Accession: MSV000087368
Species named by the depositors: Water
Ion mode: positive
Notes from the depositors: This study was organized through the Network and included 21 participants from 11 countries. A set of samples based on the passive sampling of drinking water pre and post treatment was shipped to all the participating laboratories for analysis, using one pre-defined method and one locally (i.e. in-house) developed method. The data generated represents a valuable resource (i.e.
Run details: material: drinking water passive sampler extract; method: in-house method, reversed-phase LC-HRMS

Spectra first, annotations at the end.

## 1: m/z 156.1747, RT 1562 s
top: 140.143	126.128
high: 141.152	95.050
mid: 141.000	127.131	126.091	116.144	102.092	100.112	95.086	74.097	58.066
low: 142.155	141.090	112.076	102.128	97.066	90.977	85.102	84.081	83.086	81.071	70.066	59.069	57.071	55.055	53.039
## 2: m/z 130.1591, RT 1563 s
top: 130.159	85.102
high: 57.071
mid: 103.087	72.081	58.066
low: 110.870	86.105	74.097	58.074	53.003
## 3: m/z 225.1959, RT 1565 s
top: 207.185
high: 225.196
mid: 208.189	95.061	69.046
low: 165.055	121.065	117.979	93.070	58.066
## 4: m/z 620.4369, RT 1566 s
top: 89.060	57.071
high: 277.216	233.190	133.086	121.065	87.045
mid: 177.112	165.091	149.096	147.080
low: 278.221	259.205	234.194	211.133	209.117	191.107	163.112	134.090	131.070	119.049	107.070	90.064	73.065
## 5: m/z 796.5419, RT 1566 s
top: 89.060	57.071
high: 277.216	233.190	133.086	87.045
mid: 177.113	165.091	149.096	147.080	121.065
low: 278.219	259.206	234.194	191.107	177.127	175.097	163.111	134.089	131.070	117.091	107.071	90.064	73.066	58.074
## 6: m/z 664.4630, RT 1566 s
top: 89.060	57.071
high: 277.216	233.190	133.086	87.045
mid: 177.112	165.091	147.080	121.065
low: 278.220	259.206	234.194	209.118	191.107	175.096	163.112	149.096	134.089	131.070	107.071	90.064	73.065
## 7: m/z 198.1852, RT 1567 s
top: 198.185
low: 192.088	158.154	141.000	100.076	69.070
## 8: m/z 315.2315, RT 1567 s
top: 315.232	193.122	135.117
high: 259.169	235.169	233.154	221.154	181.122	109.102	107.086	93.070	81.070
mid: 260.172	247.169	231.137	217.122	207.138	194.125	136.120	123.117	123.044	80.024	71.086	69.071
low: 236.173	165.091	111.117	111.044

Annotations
1 (156.1747): Composition C10H22N+; not identified further.
Peaks:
  58.066: C3H8N+ loss of C7H14
  74.097: C4H12N+ loss of C6H10
  100.112: C6H14N+ loss of C4H8
  116.144: C7H18N+ loss of C3H4
  126.128: C8H16N+ loss of C2H6
  140.143: C9H18N+ loss of CH4
2 (130.1591): Composition C8H20N+; not identified further. Possibly formed in the source.
Peaks:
  57.071: C4H9+ loss of C4H11N
  58.066: C3H8N+ loss of C5H12
  72.081: C4H10N+ loss of C4H10
  74.097: C4H12N+ loss of C4H8
  85.102: C6H13+ loss of C2H7N
  130.159: precursor
3 (225.1959): Ion C13H25N2O+, likely [M+H]+ of C13H24N2O; structure open.
Possible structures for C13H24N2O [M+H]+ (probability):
  1-(1H-imidazol-2-yl)decan-1-ol, CCCCCCCCCC(O)c1ncc[nH]1, p=36%
  1-(1H-imidazol-2-yl)decan-2-ol, CCCCCCCCC(O)Cc1ncc[nH]1, p=12%
  CCCCCCCCCC(O)c1cnc[nH]1 (in silico), p=4%
  none of these, p=48%
Peaks:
  69.046: C3H5N2+
  95.061: C5H7N2+
  207.185: C13H23N2+ loss of H2O
  225.196: precursor
4 (620.4369): Ion C32H62NO10+, likely [M+NH4]+ of C32H58O10; structure open.
Possible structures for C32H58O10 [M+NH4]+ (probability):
  Igepal CA, CC(C)(C)CC(C)(C)c1ccc(OCCOCCOCCOCCOCCOCCOCCOCCOCCO)cc1, p=48%
  CCCCCCCCc1ccc(OCCOCCOCCOCCOCCOCCOCCOCCOCCO)cc1, p=10%
  none of these, p=42%
Peaks:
  57.071: C4H9+
  87.045: C4H7O2+
  89.060: C4H9O2+
  121.065: C8H9O+
  133.086: C6H13O3+
  147.080: C10H11O+
  149.096: C10H13O+
  165.091: C10H13O2+
  177.112: C8H17O4+
  233.190: C16H25O+
  277.216: C18H29O2+
5 (796.5419): Ion C40H78NO14+, likely [M+NH4]+ of C40H74O14; structure open.
Possible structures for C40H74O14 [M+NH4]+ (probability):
  Triton X-100.13, CC(C)(C)CC(C)(C)c1ccc(OCCOCCOCCOCCOCCOCCOCCOCCOCCOCCOCCOCCOCCO)cc1, p=48%
  CCCCCCCCc1ccc(OCCOCCOCCOCCOCCOCCOCCOCCOCCOCCOCCOCCOCCO)cc1, p=15%
  none of these, p=37%
Peaks:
  57.071: C4H9+
  87.045: C4H7O2+
  89.060: C4H9O2+
  121.065: C8H9O+
  133.086: C6H13O3+
  147.080: C10H11O+
  149.096: C10H13O+
  165.091: C10H13O2+
  233.190: C16H25O+
  277.216: C18H29O2+
6 (664.4630): Ion C34H66NO11+, likely [M+NH4]+ of C34H62O11; structure open.
Possible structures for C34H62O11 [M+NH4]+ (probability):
  Oxtoxynol-10, CC(C)(C)CC(C)(C)c1ccc(OCCOCCOCCOCCOCCOCCOCCOCCOCCOCCO)cc1, p=48%
  CCCCCCCCc1ccc(OCCOCCOCCOCCOCCOCCOCCOCCOCCOCCO)cc1, p=10%
  none of these, p=42%
Peaks:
  57.071: C4H9+
  87.045: C4H7O2+
  89.060: C4H9O2+
  121.065: C8H9O+
  133.086: C6H13O3+
  147.080: C10H11O+
  165.091: C10H13O2+
  177.112: C8H17O4+
  233.190: C16H25O+
  277.216: C18H29O2+
7 (198.1852): Ion C12H24NO+, likely [M+H]+ of C12H23NO; structure open.
Possible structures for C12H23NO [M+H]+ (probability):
  Azacyclotridecan-2-one, O=C1CCCCCCCCCCCN1, p=26%
  4-oct-7-enylmorpholine, C=CCCCCCCN1CCOCC1, p=14%
  none of these, p=60%
Peaks:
  69.070: C5H9+
  100.076: C5H10NO+ loss of C7H14
  158.154: C9H20NO+ loss of C3H4
  198.185: precursor
8 (315.2315): Ion C21H31O2+, likely [M+H]+ of C21H30O2; structure open.
Possible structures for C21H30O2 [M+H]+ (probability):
  delta9-Tetrahydrocannabinol, CCCCCc1cc(O)c2c(c1)OC(C)(C)C1CCC(C)=CC21, p=21%
  Cannabidiol, C=C(C)C1CCC(C)=CC1c1c(O)cc(CCCCC)cc1O, p=19%
  Isotetrahydrocannabinol, C=C(C)C1CCC2(C)CC1c1c(O)cc(CCCCC)cc1O2, p=4%
  C=C(C)C1CCC=C(C)C1c1c(O)cc(CCCCC)cc1O, p=4%
  CC=CC1CCC(C)=CC1c1c(O)cc(CCCCC)cc1O, p=4%
  none of these, p=48%
Peaks:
  69.071: C5H9+
  71.086: C5H11+
  81.070: C6H9+
  93.070: C7H9+
  107.086: C8H11+
  109.102: C8H13+
  123.044: C7H7O2+
  123.117: C9H15+
  135.117: C10H15+
  181.122: C11H17O2+
  193.122: C12H17O2+
  207.138: C13H19O2+
  217.122: C14H17O2+ loss of C7H14
  221.154: C14H21O2+ loss of C7H10
  233.154: C15H21O2+ loss of C6H10
  235.169: C15H23O2+ loss of C6H8
  247.169: C16H23O2+ loss of C5H8
  259.169: C17H23O2+ loss of C4H8
  315.232: precursor
